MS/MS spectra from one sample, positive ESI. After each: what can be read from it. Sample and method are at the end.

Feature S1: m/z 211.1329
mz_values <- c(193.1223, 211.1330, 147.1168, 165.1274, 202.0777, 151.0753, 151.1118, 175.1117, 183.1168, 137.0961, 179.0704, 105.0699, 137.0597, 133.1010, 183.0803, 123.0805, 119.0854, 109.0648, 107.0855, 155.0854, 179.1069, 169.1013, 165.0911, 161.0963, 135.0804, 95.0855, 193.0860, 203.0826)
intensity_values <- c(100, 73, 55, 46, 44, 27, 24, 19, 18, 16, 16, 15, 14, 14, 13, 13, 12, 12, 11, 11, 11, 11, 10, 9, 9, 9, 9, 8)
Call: Composition C12H19O3+; not identified further. Eluted at 6.0 min.
Assigned peaks: m/z 95.0855 C7H11+; m/z 105.0699 C8H9+; m/z 107.0855 C8H11+; m/z 109.0648 C7H9O+; m/z 119.0854 C9H11+; m/z 133.1010 C10H13+; m/z 135.0804 C9H11O+; m/z 137.0597 C8H9O2+; m/z 137.0961 C9H13O+; m/z 147.1168 C11H15+; m/z 151.0753 C9H11O2+; m/z 151.1118 C10H15O+; m/z 161.0963 C11H13O+; m/z 165.0911 C10H13O2+; m/z 165.1274 C11H17O+; m/z 175.1117 C12H15O+; m/z 179.1069 C11H15O2+; m/z 193.1223 C12H17O2+; m/z 211.1330 C12H19O3+ precursor

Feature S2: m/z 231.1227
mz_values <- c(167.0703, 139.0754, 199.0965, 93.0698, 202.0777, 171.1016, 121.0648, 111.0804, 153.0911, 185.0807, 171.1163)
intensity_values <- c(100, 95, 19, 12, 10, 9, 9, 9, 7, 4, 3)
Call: Ion C11H19O5+, likely [M+H]+ of C11H18O5; structure open. Eluted at 5.8 min.
Assigned peaks: m/z 93.0698 C7H9+; m/z 111.0804 C7H11O+; m/z 121.0648 C8H9O+; m/z 139.0754 C8H11O2+; m/z 153.0911 C9H13O2+; m/z 167.0703 C9H11O3+; m/z 171.1016 C9H15O3+; m/z 185.0807 C9H13O4+; m/z 199.0965 C10H15O4+

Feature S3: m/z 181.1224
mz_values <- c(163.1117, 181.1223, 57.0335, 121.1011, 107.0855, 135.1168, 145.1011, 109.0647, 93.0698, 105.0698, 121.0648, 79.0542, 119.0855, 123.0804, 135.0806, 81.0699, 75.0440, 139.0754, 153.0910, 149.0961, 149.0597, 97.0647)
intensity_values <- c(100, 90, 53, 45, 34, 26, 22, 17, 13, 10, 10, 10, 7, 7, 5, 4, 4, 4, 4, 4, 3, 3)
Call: Composition C11H17O2+; not identified further. Eluted at 5.8 min.
Assigned peaks: m/z 57.0335 C3H5O+; m/z 75.0440 C3H7O2+; m/z 79.0542 C6H7+; m/z 81.0699 C6H9+; m/z 93.0698 C7H9+; m/z 105.0698 C8H9+; m/z 107.0855 C8H11+; m/z 109.0647 C7H9O+; m/z 119.0855 C9H11+; m/z 121.0648 C8H9O+; m/z 121.1011 C9H13+; m/z 135.0806 C9H11O+; m/z 135.1168 C10H15+; m/z 139.0754 C8H11O2+; m/z 145.1011 C11H13+; m/z 149.0961 C10H13O+; m/z 153.0910 C9H13O2+; m/z 163.1117 C11H15O+; m/z 181.1223 C11H17O2+ precursor

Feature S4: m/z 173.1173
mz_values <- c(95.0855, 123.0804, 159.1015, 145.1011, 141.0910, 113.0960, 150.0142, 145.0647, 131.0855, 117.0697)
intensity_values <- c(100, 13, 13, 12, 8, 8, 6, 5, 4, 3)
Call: Ion C9H17O3+, likely [M+H]+ of C9H16O3; structure open. Eluted at 5.7 min.
Assigned peaks: m/z 95.0855 C7H11+; m/z 113.0960 C7H13O+; m/z 141.0910 C8H13O2+; m/z 159.1015 C8H15O3+

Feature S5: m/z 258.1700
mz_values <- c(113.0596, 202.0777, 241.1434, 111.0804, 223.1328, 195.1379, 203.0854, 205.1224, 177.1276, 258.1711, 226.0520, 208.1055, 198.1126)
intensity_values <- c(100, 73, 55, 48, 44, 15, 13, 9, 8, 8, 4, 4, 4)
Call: Ion C13H24NO4+, likely [M+NH4]+ of C13H20O4; structure open. Eluted at 5.9 min.
Assigned peaks: m/z 111.0804 C7H11O+; m/z 113.0596 C6H9O2+; m/z 177.1276 C12H17O+; m/z 195.1379 C12H19O2+; m/z 205.1224 C13H17O2+; m/z 223.1328 C13H19O3+; m/z 241.1434 C13H21O4+; m/z 258.1711 C13H24NO4+ precursor

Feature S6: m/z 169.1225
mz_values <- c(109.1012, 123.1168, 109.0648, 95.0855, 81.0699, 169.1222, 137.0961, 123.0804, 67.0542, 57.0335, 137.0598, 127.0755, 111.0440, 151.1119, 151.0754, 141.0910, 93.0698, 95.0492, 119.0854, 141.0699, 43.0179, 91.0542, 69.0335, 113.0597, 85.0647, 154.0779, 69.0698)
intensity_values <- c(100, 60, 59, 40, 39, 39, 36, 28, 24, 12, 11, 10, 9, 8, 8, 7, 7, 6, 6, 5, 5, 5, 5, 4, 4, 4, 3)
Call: Composition C10H17O2+; not identified further. Eluted at 6.0 min.
Assigned peaks: m/z 43.0179 C2H3O+; m/z 57.0335 C3H5O+; m/z 67.0542 C5H7+; m/z 69.0335 C4H5O+; m/z 81.0699 C6H9+; m/z 91.0542 C7H7+; m/z 93.0698 C7H9+; m/z 95.0492 C6H7O+; m/z 95.0855 C7H11+; m/z 109.0648 C7H9O+; m/z 109.1012 C8H13+; m/z 111.0440 C6H7O2+; m/z 113.0597 C6H9O2+; m/z 119.0854 C9H11+; m/z 123.1168 C9H15+; m/z 127.0755 C7H11O2+; m/z 137.0961 C9H13O+; m/z 141.0910 C8H13O2+; m/z 151.1119 C10H15O+; m/z 169.1222 C10H17O2+ precursor

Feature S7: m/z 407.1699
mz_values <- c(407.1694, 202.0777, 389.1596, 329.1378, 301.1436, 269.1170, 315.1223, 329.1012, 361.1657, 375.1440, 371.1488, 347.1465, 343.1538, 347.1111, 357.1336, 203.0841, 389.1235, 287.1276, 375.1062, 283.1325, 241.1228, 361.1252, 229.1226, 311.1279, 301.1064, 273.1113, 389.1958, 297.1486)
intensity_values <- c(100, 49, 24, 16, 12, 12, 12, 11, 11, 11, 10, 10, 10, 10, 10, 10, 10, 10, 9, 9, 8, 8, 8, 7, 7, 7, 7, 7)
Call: Ion C21H27O8+, likely [M+H]+ of C21H26O8; structure open. Eluted at 5.7 min.
Assigned peaks: m/z 229.1226 C15H17O2+; m/z 241.1228 C16H17O2+; m/z 269.1170 C17H17O3+; m/z 273.1113 C16H17O4+; m/z 283.1325 C18H19O3+; m/z 287.1276 C17H19O4+; m/z 297.1486 C19H21O3+; m/z 301.1064 C17H17O5+; m/z 301.1436 C18H21O4+; m/z 311.1279 C19H19O4+; m/z 315.1223 C18H19O5+; m/z 329.1012 C18H17O6+; m/z 329.1378 C19H21O5+; m/z 343.1538 C20H23O5+; m/z 357.1336 C20H21O6+; m/z 371.1488 C21H23O6+; m/z 375.1440 C20H23O7+; m/z 389.1596 C21H25O7+; m/z 407.1694 C21H27O8+ precursor

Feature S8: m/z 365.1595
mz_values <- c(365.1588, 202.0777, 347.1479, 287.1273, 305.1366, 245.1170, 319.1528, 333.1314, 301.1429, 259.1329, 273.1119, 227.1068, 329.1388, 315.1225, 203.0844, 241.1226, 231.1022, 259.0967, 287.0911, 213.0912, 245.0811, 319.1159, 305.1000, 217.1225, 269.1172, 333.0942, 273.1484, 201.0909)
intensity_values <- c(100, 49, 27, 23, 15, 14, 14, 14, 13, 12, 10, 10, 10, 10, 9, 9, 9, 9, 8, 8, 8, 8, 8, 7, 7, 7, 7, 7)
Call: Composition C19H25O7+; not identified further. Eluted at 5.6 min.
Assigned peaks: m/z 201.0909 C13H13O2+; m/z 213.0912 C14H13O2+; m/z 217.1225 C14H17O2+; m/z 227.1068 C15H15O2+; m/z 231.1022 C14H15O3+; m/z 241.1226 C16H17O2+; m/z 245.0811 C14H13O4+; m/z 245.1170 C15H17O3+; m/z 259.0967 C15H15O4+; m/z 259.1329 C16H19O3+; m/z 269.1172 C17H17O3+; m/z 273.1119 C16H17O4+; m/z 273.1484 C17H21O3+; m/z 287.0911 C16H15O5+; m/z 287.1273 C17H19O4+; m/z 301.1429 C18H21O4+; m/z 315.1225 C18H19O5+; m/z 329.1388 C19H21O5+; m/z 347.1479 C19H23O6+; m/z 365.1588 C19H25O7+ precursor

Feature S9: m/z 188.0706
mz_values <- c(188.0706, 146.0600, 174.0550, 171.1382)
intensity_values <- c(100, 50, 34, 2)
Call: Composition C11H10NO2+; not identified further. Eluted at 6.0 min.
Assigned peaks: m/z 146.0600 C9H8NO+; m/z 174.0550 C10H8NO2+; m/z 188.0706 C11H10NO2+ precursor

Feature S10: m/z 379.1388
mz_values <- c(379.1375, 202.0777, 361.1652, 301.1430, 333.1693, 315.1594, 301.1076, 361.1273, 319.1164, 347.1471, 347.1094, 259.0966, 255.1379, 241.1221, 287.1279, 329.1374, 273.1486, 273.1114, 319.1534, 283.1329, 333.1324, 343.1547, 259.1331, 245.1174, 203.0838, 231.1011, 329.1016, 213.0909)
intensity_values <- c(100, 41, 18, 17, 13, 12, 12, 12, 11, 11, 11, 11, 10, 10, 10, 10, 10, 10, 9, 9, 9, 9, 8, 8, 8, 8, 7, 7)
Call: Composition C19H23O8+; not identified further. Eluted at 5.9 min.
Assigned peaks: m/z 213.0909 C14H13O2+; m/z 231.1011 C14H15O3+; m/z 241.1221 C16H17O2+; m/z 245.1174 C15H17O3+; m/z 255.1379 C17H19O2+; m/z 259.0966 C15H15O4+; m/z 259.1331 C16H19O3+; m/z 273.1114 C16H17O4+; m/z 273.1486 C17H21O3+; m/z 283.1329 C18H19O3+; m/z 287.1279 C17H19O4+; m/z 301.1076 C17H17O5+; m/z 301.1430 C18H21O4+; m/z 329.1016 C18H17O6+; m/z 333.1324 C18H21O6+; m/z 361.1273 C19H21O7+; m/z 379.1375 C19H23O8+ precursor

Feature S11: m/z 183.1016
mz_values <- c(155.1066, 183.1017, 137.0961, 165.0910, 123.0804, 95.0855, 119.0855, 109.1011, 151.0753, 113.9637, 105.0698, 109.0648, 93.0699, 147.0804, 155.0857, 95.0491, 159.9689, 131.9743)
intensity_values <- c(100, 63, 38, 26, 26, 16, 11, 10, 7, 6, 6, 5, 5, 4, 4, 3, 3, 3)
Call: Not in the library, but it fragments like Safranal (CC1=C(C=O)C(C)(C)CC=C1) offset by +31.9898 = +O2. 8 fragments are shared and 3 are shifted. Formula C10H14O3, [M+H]+. The scaffold is a hypothesis. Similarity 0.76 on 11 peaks. Eluted at 6.0 min.
Assigned peaks: m/z 93.0699 C7H9+; m/z 95.0855 C7H11+; m/z 105.0698 C8H9+; m/z 109.0648 C7H9O+; m/z 109.1011 C8H13+; m/z 155.1066 C9H15O2+; m/z 165.0910 C10H13O2+; m/z 183.1017 C10H15O3+ precursor

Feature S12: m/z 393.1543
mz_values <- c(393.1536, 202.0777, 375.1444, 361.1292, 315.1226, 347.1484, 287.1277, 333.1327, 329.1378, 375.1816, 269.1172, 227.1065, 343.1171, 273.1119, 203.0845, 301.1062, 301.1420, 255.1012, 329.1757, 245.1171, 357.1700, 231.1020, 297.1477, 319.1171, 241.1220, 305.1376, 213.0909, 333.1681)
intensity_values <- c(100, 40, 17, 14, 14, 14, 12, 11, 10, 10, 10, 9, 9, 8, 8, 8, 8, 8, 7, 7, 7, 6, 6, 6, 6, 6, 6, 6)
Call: Composition C20H25O8+; not identified further. Eluted at 5.8 min.
Assigned peaks: m/z 213.0909 C14H13O2+; m/z 227.1065 C15H15O2+; m/z 231.1020 C14H15O3+; m/z 241.1220 C16H17O2+; m/z 245.1171 C15H17O3+; m/z 255.1012 C16H15O3+; m/z 269.1172 C17H17O3+; m/z 273.1119 C16H17O4+; m/z 287.1277 C17H19O4+; m/z 297.1477 C19H21O3+; m/z 301.1062 C17H17O5+; m/z 305.1376 C17H21O5+; m/z 315.1226 C18H19O5+; m/z 319.1171 C17H19O6+; m/z 329.1378 C19H21O5+; m/z 333.1327 C18H21O6+; m/z 343.1171 C19H19O6+; m/z 347.1484 C19H23O6+; m/z 361.1292 C19H21O7+; m/z 375.1444 C20H23O7+; m/z 393.1536 C20H25O8+ precursor

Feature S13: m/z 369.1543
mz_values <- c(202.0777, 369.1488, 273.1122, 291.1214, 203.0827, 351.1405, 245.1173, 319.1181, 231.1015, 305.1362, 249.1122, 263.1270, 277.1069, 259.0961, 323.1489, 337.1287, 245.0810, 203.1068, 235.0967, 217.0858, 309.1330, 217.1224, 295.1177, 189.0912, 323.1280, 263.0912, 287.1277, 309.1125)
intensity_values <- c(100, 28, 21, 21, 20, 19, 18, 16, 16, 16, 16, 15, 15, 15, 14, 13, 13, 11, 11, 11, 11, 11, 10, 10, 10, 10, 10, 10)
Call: Ion C18H25O8+, likely [M+H]+ of C18H24O8; structure open. Eluted at 5.7 min.
Assigned peaks: m/z 189.0912 C12H13O2+; m/z 203.1068 C13H15O2+; m/z 217.0858 C13H13O3+; m/z 217.1224 C14H17O2+; m/z 231.1015 C14H15O3+; m/z 235.0967 C13H15O4+; m/z 245.1173 C15H17O3+; m/z 249.1122 C14H17O4+; m/z 259.0961 C15H15O4+; m/z 263.0912 C14H15O5+; m/z 263.1270 C15H19O4+; m/z 273.1122 C16H17O4+; m/z 277.1069 C15H17O5+; m/z 287.1277 C17H19O4+; m/z 295.1177 C15H19O6+; m/z 309.1330 C16H21O6+; m/z 319.1181 C17H19O6+; m/z 323.1489 C17H23O6+; m/z 337.1287 C17H21O7+

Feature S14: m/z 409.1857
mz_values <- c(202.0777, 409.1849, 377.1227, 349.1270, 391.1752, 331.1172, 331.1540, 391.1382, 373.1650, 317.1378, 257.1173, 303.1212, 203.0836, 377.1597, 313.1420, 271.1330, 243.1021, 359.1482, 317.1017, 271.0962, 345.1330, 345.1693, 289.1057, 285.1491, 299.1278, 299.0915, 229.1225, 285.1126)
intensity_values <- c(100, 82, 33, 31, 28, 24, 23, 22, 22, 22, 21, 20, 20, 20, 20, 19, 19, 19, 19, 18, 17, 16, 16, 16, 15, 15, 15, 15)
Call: Ion C21H29O8+, likely [M+H]+ of C21H28O8; structure open. Eluted at 5.9 min.
Assigned peaks: m/z 229.1225 C15H17O2+; m/z 243.1021 C15H15O3+; m/z 257.1173 C16H17O3+; m/z 271.1330 C17H19O3+; m/z 285.1491 C18H21O3+; m/z 299.1278 C18H19O4+; m/z 317.1378 C18H21O5+; m/z 331.1172 C18H19O6+; m/z 331.1540 C19H23O5+; m/z 345.1330 C19H21O6+; m/z 345.1693 C20H25O5+; m/z 359.1482 C20H23O6+; m/z 373.1650 C21H25O6+; m/z 377.1597 C20H25O7+; m/z 391.1752 C21H27O7+; m/z 409.1849 C21H29O8+ precursor

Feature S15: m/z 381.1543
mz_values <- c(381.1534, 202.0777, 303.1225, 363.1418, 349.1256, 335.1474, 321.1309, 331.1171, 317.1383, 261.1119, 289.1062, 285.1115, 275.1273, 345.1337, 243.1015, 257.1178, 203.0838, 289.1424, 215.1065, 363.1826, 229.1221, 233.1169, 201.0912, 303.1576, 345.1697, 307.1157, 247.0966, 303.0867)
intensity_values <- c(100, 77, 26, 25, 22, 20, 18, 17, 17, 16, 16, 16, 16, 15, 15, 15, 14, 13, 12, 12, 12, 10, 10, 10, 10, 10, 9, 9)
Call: Ion C19H25O8+, likely [M+H]+ of C19H24O8; structure open. Eluted at 5.6 min.
Assigned peaks: m/z 201.0912 C13H13O2+; m/z 215.1065 C14H15O2+; m/z 229.1221 C15H17O2+; m/z 233.1169 C14H17O3+; m/z 243.1015 C15H15O3+; m/z 247.0966 C14H15O4+; m/z 257.1178 C16H17O3+; m/z 261.1119 C15H17O4+; m/z 275.1273 C16H19O4+; m/z 285.1115 C17H17O4+; m/z 289.1062 C16H17O5+; m/z 303.0867 C16H15O6+; m/z 303.1225 C17H19O5+; m/z 317.1383 C18H21O5+; m/z 331.1171 C18H19O6+; m/z 345.1337 C19H21O6+; m/z 381.1534 C19H25O8+ precursor

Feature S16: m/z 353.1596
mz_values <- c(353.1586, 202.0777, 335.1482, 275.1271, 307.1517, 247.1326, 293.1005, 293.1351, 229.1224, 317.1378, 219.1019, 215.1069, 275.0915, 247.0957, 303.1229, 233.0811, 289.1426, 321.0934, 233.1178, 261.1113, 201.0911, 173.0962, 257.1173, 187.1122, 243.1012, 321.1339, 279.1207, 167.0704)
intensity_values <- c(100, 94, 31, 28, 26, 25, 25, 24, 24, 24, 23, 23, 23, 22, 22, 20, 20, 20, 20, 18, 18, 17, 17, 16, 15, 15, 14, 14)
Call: Ion C18H25O7+, likely [M+H]+ of C18H24O7; structure open. Eluted at 5.6 min.
Assigned peaks: m/z 167.0704 C9H11O3+; m/z 173.0962 C12H13O+; m/z 187.1122 C13H15O+; m/z 201.0911 C13H13O2+; m/z 215.1069 C14H15O2+; m/z 219.1019 C13H15O3+; m/z 229.1224 C15H17O2+; m/z 233.0811 C13H13O4+; m/z 233.1178 C14H17O3+; m/z 243.1012 C15H15O3+; m/z 247.0957 C14H15O4+; m/z 247.1326 C15H19O3+; m/z 257.1173 C16H17O3+; m/z 261.1113 C15H17O4+; m/z 275.0915 C15H15O5+; m/z 275.1271 C16H19O4+; m/z 289.1426 C17H21O4+; m/z 303.1229 C17H19O5+; m/z 317.1378 C18H21O5+; m/z 321.1339 C17H21O6+; m/z 335.1482 C18H23O6+; m/z 353.1586 C18H25O7+ precursor

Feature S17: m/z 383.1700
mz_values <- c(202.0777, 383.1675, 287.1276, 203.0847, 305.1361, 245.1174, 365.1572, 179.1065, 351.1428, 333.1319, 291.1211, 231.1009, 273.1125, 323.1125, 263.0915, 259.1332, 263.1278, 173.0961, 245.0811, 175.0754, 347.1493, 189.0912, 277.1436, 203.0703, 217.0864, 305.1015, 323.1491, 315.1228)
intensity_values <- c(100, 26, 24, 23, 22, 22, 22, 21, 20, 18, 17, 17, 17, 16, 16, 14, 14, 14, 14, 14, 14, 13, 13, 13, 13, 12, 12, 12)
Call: Ion C19H27O8+, likely [M+H]+ of C19H26O8; structure open. Eluted at 6.0 min.
Assigned peaks: m/z 173.0961 C12H13O+; m/z 175.0754 C11H11O2+; m/z 179.1065 C11H15O2+; m/z 189.0912 C12H13O2+; m/z 217.0864 C13H13O3+; m/z 231.1009 C14H15O3+; m/z 245.1174 C15H17O3+; m/z 259.1332 C16H19O3+; m/z 263.0915 C14H15O5+; m/z 263.1278 C15H19O4+; m/z 273.1125 C16H17O4+; m/z 277.1436 C16H21O4+; m/z 287.1276 C17H19O4+; m/z 305.1015 C16H17O6+; m/z 315.1228 C18H19O5+; m/z 323.1125 C16H19O7+; m/z 323.1491 C17H23O6+; m/z 347.1493 C19H23O6+; m/z 351.1428 C18H23O7+; m/z 383.1675 C19H27O8+ precursor

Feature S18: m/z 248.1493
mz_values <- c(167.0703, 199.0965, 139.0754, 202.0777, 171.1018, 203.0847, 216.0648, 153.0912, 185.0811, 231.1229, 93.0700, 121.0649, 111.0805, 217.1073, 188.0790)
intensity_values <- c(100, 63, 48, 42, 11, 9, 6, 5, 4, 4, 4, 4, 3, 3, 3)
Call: Ion C11H22NO5+, likely [M+NH4]+ of C11H18O5; structure open. Likely class: Keto acids and derivatives. Eluted at 5.8 min.
Assigned peaks: m/z 93.0700 C7H9+; m/z 139.0754 C8H11O2+; m/z 153.0912 C9H13O2+; m/z 167.0703 C9H11O3+; m/z 171.1018 C9H15O3+; m/z 185.0811 C9H13O4+; m/z 199.0965 C10H15O4+; m/z 231.1229 C11H19O5+

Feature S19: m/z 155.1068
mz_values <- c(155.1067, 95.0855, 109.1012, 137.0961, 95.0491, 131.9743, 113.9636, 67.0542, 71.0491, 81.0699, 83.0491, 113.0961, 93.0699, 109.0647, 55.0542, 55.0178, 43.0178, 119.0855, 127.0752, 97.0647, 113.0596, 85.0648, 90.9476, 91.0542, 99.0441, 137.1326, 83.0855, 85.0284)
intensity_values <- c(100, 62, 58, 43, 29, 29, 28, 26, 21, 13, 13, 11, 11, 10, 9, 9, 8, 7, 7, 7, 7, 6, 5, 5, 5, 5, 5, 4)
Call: Composition C9H15O2+; not identified further. Eluted at 6.0 min.
Assigned peaks: m/z 43.0178 C2H3O+; m/z 55.0178 C3H3O+; m/z 55.0542 C4H7+; m/z 67.0542 C5H7+; m/z 71.0491 C4H7O+; m/z 81.0699 C6H9+; m/z 83.0491 C5H7O+; m/z 83.0855 C6H11+; m/z 85.0284 C4H5O2+; m/z 85.0648 C5H9O+; m/z 91.0542 C7H7+; m/z 93.0699 C7H9+; m/z 95.0491 C6H7O+; m/z 95.0855 C7H11+; m/z 97.0647 C6H9O+; m/z 99.0441 C5H7O2+; m/z 109.0647 C7H9O+; m/z 109.1012 C8H13+; m/z 113.0596 C6H9O2+; m/z 113.0961 C7H13O+; m/z 119.0855 C9H11+; m/z 127.0752 C7H11O2+; m/z 137.0961 C9H13O+; m/z 155.1067 C9H15O2+ precursor

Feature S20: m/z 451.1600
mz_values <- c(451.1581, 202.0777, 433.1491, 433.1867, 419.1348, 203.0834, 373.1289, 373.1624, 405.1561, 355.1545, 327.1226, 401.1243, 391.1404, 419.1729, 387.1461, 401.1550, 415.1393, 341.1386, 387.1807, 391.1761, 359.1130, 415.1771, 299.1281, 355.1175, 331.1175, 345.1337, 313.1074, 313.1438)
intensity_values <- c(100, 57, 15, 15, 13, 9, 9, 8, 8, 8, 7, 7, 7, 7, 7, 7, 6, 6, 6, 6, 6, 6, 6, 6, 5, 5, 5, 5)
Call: Composition C22H27O10+; not identified further. Eluted at 5.7 min.
Assigned peaks: m/z 299.1281 C18H19O4+; m/z 313.1074 C18H17O5+; m/z 313.1438 C19H21O4+; m/z 327.1226 C19H19O5+; m/z 331.1175 C18H19O6+; m/z 341.1386 C20H21O5+; m/z 345.1337 C19H21O6+; m/z 355.1175 C20H19O6+; m/z 355.1545 C21H23O5+; m/z 359.1130 C19H19O7+; m/z 373.1289 C20H21O7+; m/z 415.1393 C22H23O8+; m/z 419.1348 C21H23O9+; m/z 433.1491 C22H25O9+; m/z 451.1581 C22H27O10+ precursor

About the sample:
Listed for the study as a whole: Synechococcus, environmental samples
Instrument: Orbitrap Exploris 480
Material: DOM extract with low algal extract (5 ug)
Method: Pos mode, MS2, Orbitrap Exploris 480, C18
Study: DOM Interlab Ring Trial LCMS - Lab 26
